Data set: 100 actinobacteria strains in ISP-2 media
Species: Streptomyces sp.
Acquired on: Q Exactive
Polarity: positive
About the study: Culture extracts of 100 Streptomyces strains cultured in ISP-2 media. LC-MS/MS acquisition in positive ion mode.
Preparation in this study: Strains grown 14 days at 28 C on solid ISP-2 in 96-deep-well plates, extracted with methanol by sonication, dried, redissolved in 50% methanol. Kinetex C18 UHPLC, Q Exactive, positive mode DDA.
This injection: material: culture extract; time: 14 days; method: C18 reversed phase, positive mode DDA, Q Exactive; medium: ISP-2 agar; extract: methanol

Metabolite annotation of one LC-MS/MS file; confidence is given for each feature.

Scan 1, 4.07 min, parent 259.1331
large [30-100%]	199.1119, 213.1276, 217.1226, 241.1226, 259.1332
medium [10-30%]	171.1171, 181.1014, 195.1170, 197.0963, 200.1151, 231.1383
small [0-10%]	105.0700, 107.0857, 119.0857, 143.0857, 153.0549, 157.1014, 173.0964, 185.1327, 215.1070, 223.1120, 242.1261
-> Composition C16H19O3+; not identified further. (p = 1.00).
Annotated peaks: 105.0700 = C8H9+; 107.0857 = C8H11+; 119.0857 = C9H11+; 143.0857 = C11H11+; 153.0549 = C8H9O3+; 157.1014 = C12H13+; 171.1171 = C13H15+ loss of C3H4O3; 173.0964 = C12H13O+ loss of C4H6O2; 181.1014 = C14H13+ loss of C2H6O3; 185.1327 = C14H17+ loss of C2H2O3; 195.1170 = C15H15+ loss of CH2O2 + H2O; 197.0963 = C14H13O+ loss of C2H6O2; 199.1119 = C14H15O+ loss of C2H4O2; 213.1276 = C15H17O+ loss of CH2O2; 215.1070 = C14H15O2+ loss of C2H4O; 217.1226 = C14H17O2+ loss of C2H2O; 223.1120 = C16H15O+ loss of 2 H2O; 231.1383 = C15H19O2+ loss of CO; 241.1226 = C16H17O2+ loss of H2O; 259.1332 = C16H19O3+ precursor

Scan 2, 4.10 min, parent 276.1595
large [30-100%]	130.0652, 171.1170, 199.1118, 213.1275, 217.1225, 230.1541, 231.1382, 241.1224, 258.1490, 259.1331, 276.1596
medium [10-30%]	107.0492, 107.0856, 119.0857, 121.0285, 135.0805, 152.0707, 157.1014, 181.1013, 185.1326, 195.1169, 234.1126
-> Composition C16H22NO3+; not identified further. (p = 1.00).
Annotated peaks: 107.0492 = C7H7O+; 107.0856 = C8H11+; 119.0857 = C9H11+; 121.0285 = C7H5O2+; 130.0652 = C9H8N+; 135.0805 = C9H11O+; 152.0707 = C8H10NO2+; 157.1014 = C12H13+; 171.1170 = C13H15+; 181.1013 = C14H13+ loss of C2H9NO3; 185.1326 = C14H17+ loss of C2H5NO3; 195.1169 = C15H15+ loss of CH7NO3; 199.1118 = C14H15O+ loss of C2H7NO2; 213.1275 = C15H17O+ loss of CH5NO2; 217.1225 = C14H17O2+ loss of C2H5NO; 230.1541 = C15H20NO+ loss of CH2O2; 231.1382 = C15H19O2+ loss of CH3NO; 234.1126 = C13H16NO3+ loss of C3H6; 241.1224 = C16H17O2+ loss of H2O + NH3; 258.1490 = C16H20NO2+ loss of H2O; 259.1331 = C16H19O3+ loss of NH3; 276.1596 = C16H22NO3+ precursor

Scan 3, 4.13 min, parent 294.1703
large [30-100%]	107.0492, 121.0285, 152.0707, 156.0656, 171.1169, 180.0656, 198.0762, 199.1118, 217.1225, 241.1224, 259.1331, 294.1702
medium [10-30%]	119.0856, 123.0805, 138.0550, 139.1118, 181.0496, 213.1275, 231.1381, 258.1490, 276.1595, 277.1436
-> Composition C16H24NO4+; not identified further. (p = 1.00).
Annotated peaks: 107.0492 = C7H7O+; 119.0856 = C9H11+; 121.0285 = C7H5O2+; 123.0805 = C8H11O+; 138.0550 = C7H8NO2+; 139.1118 = C9H15O+; 152.0707 = C8H10NO2+; 156.0656 = C7H10NO3+; 171.1169 = C13H15+; 180.0656 = C9H10NO3+; 181.0496 = C9H9O4+; 198.0762 = C9H12NO4+ loss of C7H12; 199.1118 = C14H15O+ loss of C2H9NO3; 213.1275 = C15H17O+ loss of CH7NO3; 217.1225 = C14H17O2+ loss of C2H7NO2; 231.1381 = C15H19O2+ loss of CH5NO2; 241.1224 = C16H17O2+ loss of 2 H2O + NH3; 258.1490 = C16H20NO2+ loss of 2 H2O; 259.1331 = C16H19O3+ loss of H2O + NH3; 276.1595 = C16H22NO3+ loss of H2O; 277.1436 = C16H21O4+ loss of NH3; 294.1702 = C16H24NO4+ precursor

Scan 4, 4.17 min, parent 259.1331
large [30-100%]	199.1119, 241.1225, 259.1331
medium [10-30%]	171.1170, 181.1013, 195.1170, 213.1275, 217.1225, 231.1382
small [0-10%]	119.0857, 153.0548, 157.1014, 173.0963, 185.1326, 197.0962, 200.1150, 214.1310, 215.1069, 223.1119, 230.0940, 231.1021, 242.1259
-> Composition C16H19O3+; not identified further. (p = 1.00).
Annotated peaks: 119.0857 = C9H11+; 153.0548 = C8H9O3+; 157.1014 = C12H13+; 171.1170 = C13H15+ loss of C3H4O3; 173.0963 = C12H13O+ loss of C4H6O2; 181.1013 = C14H13+ loss of C2H6O3; 185.1326 = C14H17+ loss of C2H2O3; 195.1170 = C15H15+ loss of CH2O2 + H2O; 197.0962 = C14H13O+ loss of C2H6O2; 199.1119 = C14H15O+ loss of C2H4O2; 213.1275 = C15H17O+ loss of CH2O2; 215.1069 = C14H15O2+ loss of C2H4O; 217.1225 = C14H17O2+ loss of C2H2O; 223.1119 = C16H15O+ loss of 2 H2O; 231.1021 = C14H15O3+ loss of C2H4; 231.1382 = C15H19O2+ loss of CO; 241.1225 = C16H17O2+ loss of H2O; 259.1331 = C16H19O3+ precursor

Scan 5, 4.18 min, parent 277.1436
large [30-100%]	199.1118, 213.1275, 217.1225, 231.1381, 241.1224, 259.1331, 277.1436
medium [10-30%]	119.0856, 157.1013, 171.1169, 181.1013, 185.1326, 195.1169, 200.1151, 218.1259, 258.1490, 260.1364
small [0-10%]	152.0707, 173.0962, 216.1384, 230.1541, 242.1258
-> Composition C16H21O4+; not identified further. (p = 1.00).
Annotated peaks: 119.0856 = C9H11+; 157.1013 = C12H13+; 171.1169 = C13H15+; 173.0962 = C12H13O+; 181.1013 = C14H13+ loss of C2H8O4; 185.1326 = C14H17+ loss of C2H4O4; 195.1169 = C15H15+ loss of CH6O4; 199.1118 = C14H15O+ loss of C2H6O3; 213.1275 = C15H17O+ loss of CH2O2 + H2O; 217.1225 = C14H17O2+ loss of C2H4O2; 231.1381 = C15H19O2+ loss of CH2O2; 241.1224 = C16H17O2+ loss of 2 H2O; 259.1331 = C16H19O3+ loss of H2O; 277.1436 = C16H21O4+ precursor

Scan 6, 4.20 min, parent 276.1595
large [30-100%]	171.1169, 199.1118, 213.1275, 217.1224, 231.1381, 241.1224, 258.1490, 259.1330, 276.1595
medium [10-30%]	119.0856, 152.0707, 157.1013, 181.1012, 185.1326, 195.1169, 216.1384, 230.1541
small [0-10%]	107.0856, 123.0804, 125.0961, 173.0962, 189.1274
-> Composition C16H22NO3+; not identified further. (p = 1.00).
Annotated peaks: 107.0856 = C8H11+; 119.0856 = C9H11+; 123.0804 = C8H11O+; 125.0961 = C8H13O+; 152.0707 = C8H10NO2+; 157.1013 = C12H13+; 171.1169 = C13H15+; 173.0962 = C12H13O+; 181.1012 = C14H13+ loss of C2H9NO3; 185.1326 = C14H17+ loss of C2H5NO3; 189.1274 = C13H17O+ loss of C3H5NO2; 195.1169 = C15H15+ loss of CH7NO3; 199.1118 = C14H15O+ loss of C2H7NO2; 213.1275 = C15H17O+ loss of CH5NO2; 216.1384 = C14H18NO+ loss of C2H4O2; 217.1224 = C14H17O2+ loss of C2H5NO; 230.1541 = C15H20NO+ loss of CH2O2; 231.1381 = C15H19O2+ loss of CH3NO; 241.1224 = C16H17O2+ loss of H2O + NH3; 258.1490 = C16H20NO2+ loss of H2O; 259.1330 = C16H19O3+ loss of NH3; 276.1595 = C16H22NO3+ precursor

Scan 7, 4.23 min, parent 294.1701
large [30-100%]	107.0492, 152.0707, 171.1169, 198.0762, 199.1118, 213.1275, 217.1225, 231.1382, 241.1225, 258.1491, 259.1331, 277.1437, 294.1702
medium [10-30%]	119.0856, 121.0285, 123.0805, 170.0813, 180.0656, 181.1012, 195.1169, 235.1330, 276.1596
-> Composition C16H24NO4+; not identified further. (p = 1.00).
Annotated peaks: 107.0492 = C7H7O+; 119.0856 = C9H11+; 121.0285 = C7H5O2+; 123.0805 = C8H11O+; 152.0707 = C8H10NO2+; 170.0813 = C8H12NO3+; 171.1169 = C13H15+; 180.0656 = C9H10NO3+; 181.1012 = C14H13+; 195.1169 = C15H15+ loss of CH9NO4; 198.0762 = C9H12NO4+ loss of C7H12; 199.1118 = C14H15O+ loss of C2H9NO3; 213.1275 = C15H17O+ loss of CH7NO3; 217.1225 = C14H17O2+ loss of C2H7NO2; 231.1382 = C15H19O2+ loss of CH5NO2; 235.1330 = C14H19O3+ loss of C2H5NO; 241.1225 = C16H17O2+ loss of 2 H2O + NH3; 258.1491 = C16H20NO2+ loss of 2 H2O; 259.1331 = C16H19O3+ loss of H2O + NH3; 276.1596 = C16H22NO3+ loss of H2O; 277.1437 = C16H21O4+ loss of NH3; 294.1702 = C16H24NO4+ precursor

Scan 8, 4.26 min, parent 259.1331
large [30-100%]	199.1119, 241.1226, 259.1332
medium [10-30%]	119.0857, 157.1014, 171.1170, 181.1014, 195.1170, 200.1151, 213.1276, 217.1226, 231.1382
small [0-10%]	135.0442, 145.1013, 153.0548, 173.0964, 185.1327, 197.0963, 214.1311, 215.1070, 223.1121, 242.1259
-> Composition C16H19O3+; not identified further. (p = 1.00).
Annotated peaks: 119.0857 = C9H11+; 135.0442 = C8H7O2+; 145.1013 = C11H13+; 153.0548 = C8H9O3+; 157.1014 = C12H13+; 171.1170 = C13H15+ loss of C3H4O3; 173.0964 = C12H13O+ loss of C4H6O2; 181.1014 = C14H13+ loss of C2H6O3; 185.1327 = C14H17+ loss of C2H2O3; 195.1170 = C15H15+ loss of CH2O2 + H2O; 197.0963 = C14H13O+ loss of C2H6O2; 199.1119 = C14H15O+ loss of C2H4O2; 213.1276 = C15H17O+ loss of CH2O2; 215.1070 = C14H15O2+ loss of C2H4O; 217.1226 = C14H17O2+ loss of C2H2O; 223.1121 = C16H15O+ loss of 2 H2O; 231.1382 = C15H19O2+ loss of CO; 241.1226 = C16H17O2+ loss of H2O; 259.1332 = C16H19O3+ precursor

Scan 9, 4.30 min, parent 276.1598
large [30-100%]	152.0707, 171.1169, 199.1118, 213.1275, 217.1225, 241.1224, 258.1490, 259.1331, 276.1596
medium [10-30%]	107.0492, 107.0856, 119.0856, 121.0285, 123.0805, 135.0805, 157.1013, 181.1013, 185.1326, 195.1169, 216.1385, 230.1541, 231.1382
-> Composition C16H22NO3+; not identified further. (p = 1.00).
Annotated peaks: 107.0492 = C7H7O+; 107.0856 = C8H11+; 119.0856 = C9H11+; 121.0285 = C7H5O2+; 123.0805 = C8H11O+; 135.0805 = C9H11O+; 152.0707 = C8H10NO2+; 157.1013 = C12H13+; 171.1169 = C13H15+; 181.1013 = C14H13+ loss of C2H9NO3; 185.1326 = C14H17+ loss of C2H5NO3; 195.1169 = C15H15+ loss of CH7NO3; 199.1118 = C14H15O+ loss of C2H7NO2; 213.1275 = C15H17O+ loss of CH5NO2; 216.1385 = C14H18NO+ loss of C2H4O2; 217.1225 = C14H17O2+ loss of C2H5NO; 230.1541 = C15H20NO+ loss of CH2O2; 231.1382 = C15H19O2+ loss of CH3NO; 241.1224 = C16H17O2+ loss of H2O + NH3; 258.1490 = C16H20NO2+ loss of H2O; 259.1331 = C16H19O3+ loss of NH3; 276.1596 = C16H22NO3+ precursor

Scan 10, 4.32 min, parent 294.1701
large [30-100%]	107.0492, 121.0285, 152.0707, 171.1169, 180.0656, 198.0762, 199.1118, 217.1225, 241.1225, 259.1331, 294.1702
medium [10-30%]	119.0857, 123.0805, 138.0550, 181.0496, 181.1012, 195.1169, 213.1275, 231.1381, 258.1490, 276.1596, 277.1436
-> Composition C16H24NO4+; not identified further. (p = 1.00).
Annotated peaks: 107.0492 = C7H7O+; 119.0857 = C9H11+; 121.0285 = C7H5O2+; 123.0805 = C8H11O+; 138.0550 = C7H8NO2+; 152.0707 = C8H10NO2+; 171.1169 = C13H15+; 180.0656 = C9H10NO3+; 181.0496 = C9H9O4+; 181.1012 = C14H13+; 195.1169 = C15H15+ loss of CH9NO4; 198.0762 = C9H12NO4+ loss of C7H12; 199.1118 = C14H15O+ loss of C2H9NO3; 213.1275 = C15H17O+ loss of CH7NO3; 217.1225 = C14H17O2+ loss of C2H7NO2; 231.1381 = C15H19O2+ loss of CH5NO2; 241.1225 = C16H17O2+ loss of 2 H2O + NH3; 258.1490 = C16H20NO2+ loss of 2 H2O; 259.1331 = C16H19O3+ loss of H2O + NH3; 276.1596 = C16H22NO3+ loss of H2O; 277.1436 = C16H21O4+ loss of NH3; 294.1702 = C16H24NO4+ precursor

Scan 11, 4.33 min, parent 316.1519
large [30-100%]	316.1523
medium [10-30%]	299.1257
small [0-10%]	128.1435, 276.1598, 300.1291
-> Composition C16H23NNaO4+; not identified further. (p = 0.95).
Annotated peaks: 128.1435 = C8H18N+; 276.1598 = C16H22NO3+ loss of HNaO; 299.1257 = C16H20NaO4+ loss of NH3; 316.1523 = C16H23NNaO4+ precursor

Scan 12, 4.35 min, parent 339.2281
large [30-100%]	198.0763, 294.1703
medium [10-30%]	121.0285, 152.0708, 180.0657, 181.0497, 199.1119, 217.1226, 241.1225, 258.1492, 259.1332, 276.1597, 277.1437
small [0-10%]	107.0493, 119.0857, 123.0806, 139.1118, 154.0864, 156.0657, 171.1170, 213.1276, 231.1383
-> Composition C18H31N2O4+; not identified further. This ion alone may not settle the call. (p = 0.95).
Annotated peaks: 107.0493 = C7H7O+; 119.0857 = C9H11+; 121.0285 = C7H5O2+; 123.0806 = C8H11O+; 139.1118 = C9H15O+; 152.0708 = C8H10NO2+; 154.0864 = C8H12NO2+; 156.0657 = C7H10NO3+; 171.1170 = C13H15+; 180.0657 = C9H10NO3+; 181.0497 = C9H9O4+; 198.0763 = C9H12NO4+; 213.1276 = C15H17O+; 231.1383 = C15H19O2+; 258.1492 = C16H20NO2+ loss of C2H11NO2; 276.1597 = C16H22NO3+ loss of C2H9NO; 294.1703 = C16H24NO4+ loss of C2H7N

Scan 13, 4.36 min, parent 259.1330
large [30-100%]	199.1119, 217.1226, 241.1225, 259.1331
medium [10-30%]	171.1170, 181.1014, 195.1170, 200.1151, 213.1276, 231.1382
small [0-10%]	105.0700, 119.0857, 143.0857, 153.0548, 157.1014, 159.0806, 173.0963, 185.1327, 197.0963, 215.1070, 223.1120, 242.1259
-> Composition C16H19O3+; not identified further. (p = 1.00).
Annotated peaks: 105.0700 = C8H9+; 119.0857 = C9H11+; 143.0857 = C11H11+; 153.0548 = C8H9O3+; 157.1014 = C12H13+; 159.0806 = C11H11O+; 171.1170 = C13H15+ loss of C3H4O3; 173.0963 = C12H13O+ loss of C4H6O2; 181.1014 = C14H13+ loss of C2H6O3; 185.1327 = C14H17+ loss of C2H2O3; 195.1170 = C15H15+ loss of CH2O2 + H2O; 197.0963 = C14H13O+ loss of C2H6O2; 199.1119 = C14H15O+ loss of C2H4O2; 213.1276 = C15H17O+ loss of CH2O2; 215.1070 = C14H15O2+ loss of C2H4O; 217.1226 = C14H17O2+ loss of C2H2O; 223.1120 = C16H15O+ loss of 2 H2O; 231.1382 = C15H19O2+ loss of CO; 241.1225 = C16H17O2+ loss of H2O; 259.1331 = C16H19O3+ precursor

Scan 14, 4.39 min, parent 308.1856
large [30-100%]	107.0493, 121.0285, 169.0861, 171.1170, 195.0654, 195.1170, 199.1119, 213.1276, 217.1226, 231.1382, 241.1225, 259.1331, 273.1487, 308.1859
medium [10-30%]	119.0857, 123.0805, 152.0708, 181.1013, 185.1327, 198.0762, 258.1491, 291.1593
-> Composition C17H26NO4+; not identified further. (p = 1.00).
Annotated peaks: 107.0493 = C7H7O+; 119.0857 = C9H11+; 121.0285 = C7H5O2+; 123.0805 = C8H11O+; 152.0708 = C8H10NO2+; 169.0861 = C9H13O3+; 171.1170 = C13H15+; 181.1013 = C14H13+; 185.1327 = C14H17+; 195.0654 = C10H11O4+; 195.1170 = C15H15+; 198.0762 = C9H12NO4+; 199.1119 = C14H15O+; 213.1276 = C15H17O+ loss of C2H9NO3; 217.1226 = C14H17O2+ loss of C3H9NO2; 231.1382 = C15H19O2+ loss of C2H7NO2; 241.1225 = C16H17O2+ loss of CH9NO2; 258.1491 = C16H20NO2+ loss of CH6O2; 259.1331 = C16H19O3+ loss of CH7NO; 273.1487 = C17H21O3+ loss of H2O + NH3; 291.1593 = C17H23O4+ loss of NH3; 308.1859 = C17H26NO4+ precursor

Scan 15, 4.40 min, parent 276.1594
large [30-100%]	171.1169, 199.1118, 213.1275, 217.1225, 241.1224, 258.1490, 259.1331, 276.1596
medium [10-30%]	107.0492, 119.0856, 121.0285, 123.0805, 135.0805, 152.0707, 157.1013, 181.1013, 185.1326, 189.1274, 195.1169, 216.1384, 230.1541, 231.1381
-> Composition C16H22NO3+; not identified further. (p = 1.00).
Annotated peaks: 107.0492 = C7H7O+; 119.0856 = C9H11+; 121.0285 = C7H5O2+; 123.0805 = C8H11O+; 135.0805 = C9H11O+; 152.0707 = C8H10NO2+; 157.1013 = C12H13+; 171.1169 = C13H15+; 181.1013 = C14H13+ loss of C2H9NO3; 185.1326 = C14H17+ loss of C2H5NO3; 189.1274 = C13H17O+ loss of C3H5NO2; 195.1169 = C15H15+ loss of CH7NO3; 199.1118 = C14H15O+ loss of C2H7NO2; 213.1275 = C15H17O+ loss of CH5NO2; 216.1384 = C14H18NO+ loss of C2H4O2; 217.1225 = C14H17O2+ loss of C2H5NO; 230.1541 = C15H20NO+ loss of CH2O2; 231.1381 = C15H19O2+ loss of CH3NO; 241.1224 = C16H17O2+ loss of H2O + NH3; 258.1490 = C16H20NO2+ loss of H2O; 259.1331 = C16H19O3+ loss of NH3; 276.1596 = C16H22NO3+ precursor

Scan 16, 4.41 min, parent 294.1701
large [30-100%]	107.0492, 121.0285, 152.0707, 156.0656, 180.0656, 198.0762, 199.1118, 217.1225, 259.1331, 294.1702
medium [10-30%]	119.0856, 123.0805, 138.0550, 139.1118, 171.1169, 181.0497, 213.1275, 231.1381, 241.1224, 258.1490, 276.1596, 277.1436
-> Composition C16H24NO4+; not identified further. (p = 1.00).
Annotated peaks: 107.0492 = C7H7O+; 119.0856 = C9H11+; 121.0285 = C7H5O2+; 123.0805 = C8H11O+; 138.0550 = C7H8NO2+; 139.1118 = C9H15O+; 152.0707 = C8H10NO2+; 156.0656 = C7H10NO3+; 171.1169 = C13H15+; 180.0656 = C9H10NO3+; 181.0497 = C9H9O4+; 198.0762 = C9H12NO4+ loss of C7H12; 199.1118 = C14H15O+ loss of C2H9NO3; 213.1275 = C15H17O+ loss of CH7NO3; 217.1225 = C14H17O2+ loss of C2H7NO2; 231.1381 = C15H19O2+ loss of CH5NO2; 241.1224 = C16H17O2+ loss of 2 H2O + NH3; 258.1490 = C16H20NO2+ loss of 2 H2O; 259.1331 = C16H19O3+ loss of H2O + NH3; 276.1596 = C16H22NO3+ loss of H2O; 277.1436 = C16H21O4+ loss of NH3; 294.1702 = C16H24NO4+ precursor

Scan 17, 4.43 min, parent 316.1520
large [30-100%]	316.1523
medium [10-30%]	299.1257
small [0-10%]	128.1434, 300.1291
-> Composition C16H23NNaO4+; not identified further. (p = 0.95).
Annotated peaks: 128.1434 = C8H18N+; 299.1257 = C16H20NaO4+ loss of NH3; 316.1523 = C16H23NNaO4+ precursor

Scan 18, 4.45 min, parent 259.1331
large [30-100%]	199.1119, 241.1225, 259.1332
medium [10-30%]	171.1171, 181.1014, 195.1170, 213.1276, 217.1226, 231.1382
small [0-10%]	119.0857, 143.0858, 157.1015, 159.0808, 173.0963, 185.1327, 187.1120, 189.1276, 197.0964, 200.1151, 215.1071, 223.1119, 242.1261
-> Composition C16H19O3+; not identified further. (p = 1.00).
Annotated peaks: 119.0857 = C9H11+; 143.0858 = C11H11+; 157.1015 = C12H13+; 159.0808 = C11H11O+; 171.1171 = C13H15+ loss of C3H4O3; 173.0963 = C12H13O+ loss of C4H6O2; 181.1014 = C14H13+ loss of C2H6O3; 185.1327 = C14H17+ loss of C2H2O3; 187.1120 = C13H15O+ loss of C3H4O2; 189.1276 = C13H17O+ loss of C3H2O2; 195.1170 = C15H15+ loss of CH2O2 + H2O; 197.0964 = C14H13O+ loss of C2H6O2; 199.1119 = C14H15O+ loss of C2H4O2; 213.1276 = C15H17O+ loss of CH2O2; 215.1071 = C14H15O2+ loss of C2H4O; 217.1226 = C14H17O2+ loss of C2H2O; 223.1119 = C16H15O+ loss of 2 H2O; 231.1382 = C15H19O2+ loss of CO; 241.1225 = C16H17O2+ loss of H2O; 259.1332 = C16H19O3+ precursor

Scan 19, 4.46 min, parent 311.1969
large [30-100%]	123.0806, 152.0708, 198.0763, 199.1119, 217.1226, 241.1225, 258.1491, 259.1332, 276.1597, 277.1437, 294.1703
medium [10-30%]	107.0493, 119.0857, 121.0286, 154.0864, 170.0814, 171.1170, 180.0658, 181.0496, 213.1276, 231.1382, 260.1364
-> Ion C16H27N2O4+, likely [M+NH4]+ of C16H23NO4; structure open. (p = 0.99).
Possible structures for C16H23NO4 [M+NH4]+ (probability): 10% Streptimidone, C=CC(C)=CC(C)C(=O)CC(O)CC1CC(=O)NC(=O)C1; 4% C=CC(C)=CC(C)C(=O)C=CCC(CC(N)=O)CC(=O)O; 86% something else
Annotated peaks: 107.0493 = C7H7O+; 119.0857 = C9H11+; 121.0286 = C7H5O2+; 123.0806 = C8H11O+; 152.0708 = C8H10NO2+; 154.0864 = C8H12NO2+; 170.0814 = C8H12NO3+; 171.1170 = C13H15+; 180.0658 = C9H10NO3+; 181.0496 = C9H9O4+; 198.0763 = C9H12NO4+; 199.1119 = C14H15O+; 213.1276 = C15H17O+ loss of CH10N2O3; 217.1226 = C14H17O2+ loss of C2H10N2O2; 231.1382 = C15H19O2+ loss of CH8N2O2; 258.1491 = C16H20NO2+ loss of 2 H2O + NH3; 276.1597 = C16H22NO3+ loss of H2O + NH3; 294.1703 = C16H24NO4+ loss of NH3

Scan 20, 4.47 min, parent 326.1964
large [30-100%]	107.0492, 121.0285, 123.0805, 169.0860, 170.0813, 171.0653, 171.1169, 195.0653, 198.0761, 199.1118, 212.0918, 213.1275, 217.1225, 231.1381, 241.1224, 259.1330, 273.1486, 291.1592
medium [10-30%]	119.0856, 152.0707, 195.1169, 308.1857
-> Composition C17H28NO5+; not identified further. (p = 1.00).
Annotated peaks: 107.0492 = C7H7O+; 119.0856 = C9H11+; 121.0285 = C7H5O2+; 123.0805 = C8H11O+; 152.0707 = C8H10NO2+; 169.0860 = C9H13O3+; 170.0813 = C8H12NO3+; 171.0653 = C8H11O4+; 171.1169 = C13H15+; 195.0653 = C10H11O4+; 195.1169 = C15H15+; 198.0761 = C9H12NO4+; 199.1118 = C14H15O+; 212.0918 = C10H14NO4+; 213.1275 = C15H17O+; 217.1225 = C14H17O2+; 231.1381 = C15H19O2+ loss of C2H9NO3; 241.1224 = C16H17O2+ loss of CH11NO3; 259.1330 = C16H19O3+ loss of CH9NO2; 273.1486 = C17H21O3+ loss of 2 H2O + NH3; 291.1592 = C17H23O4+ loss of H2O + NH3; 308.1857 = C17H26NO4+ loss of H2O
